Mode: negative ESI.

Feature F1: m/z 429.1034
Vs, 60-100%: 152.011 [C7H4O4-•] / 315.072 [C13H15O9-]
S, 25-60%: 108.022 [C6H4O2-•] / 109.030 [C6H5O2-] / 153.019 [C7H5O4-] / 429.103 [C18H21O12- precursor]
M, 5-25%: 113.024 [C5H5O3-] / 167.035 [C8H7O4-]
W, 0-5%: 61.988 / 71.014 / 316.075
Annotation: C18H21O12-; most likely C18H22O12 as [M-H]-. No structure assigned. Confidence 0.95. Collision energy 27.5.
Structure candidates for C18H22O12 [M-H]-, most likely first: O=C1OCC2(O)COC(OC3C(Oc4ccc(O)c1c4)OC(CO)C(O)C3O)C2O (in silico) (0.11); none of these (0.89)

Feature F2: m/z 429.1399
Vs, 60-100%: 153.056 [C8H9O3-] / 315.072 [C13H15O9-]
S, 25-60%: 59.014 [C2H3O2-] / 108.022 [C6H4O2-•] / 123.045 [C7H7O2-] / 152.011 [C7H4O4-•]
M, 5-25%: 109.030 [C6H5O2-] / 153.020 [C7H5O4-] / 315.108 [C14H19O8-]
W, 0-5%: 113.024 [C5H5O3-] / 316.075
Annotation: C19H25O11-; most likely C19H26O11 as [M-H]-. No structure assigned. Confidence 0.71. Collision energy 27.5.

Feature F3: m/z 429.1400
Vs, 60-100%: 153.019 [C7H5O4-] / 153.056 [C8H9O3-]
S, 25-60%: 109.030 [C6H5O2-] / 315.072 [C13H15O9-]
M, 5-25%: 59.014 [C2H3O2-] / 108.022 / 113.025 [C5H5O3-] / 138.032 / 152.012 / 161.046 [C6H9O5-] / 167.035 [C8H7O4-]
W, 0-5%: 71.014 [C3H3O2-] / 120.022 / 123.045 / 154.059
Annotation: C19H25O11-; most likely C19H26O11 as [M-H]-. No structure assigned. Confidence 0.72. Collision energy 27.5.

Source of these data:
Organism listed for the study: Stemona japonica
Mass spectrometer: Q Exactive
Dataset: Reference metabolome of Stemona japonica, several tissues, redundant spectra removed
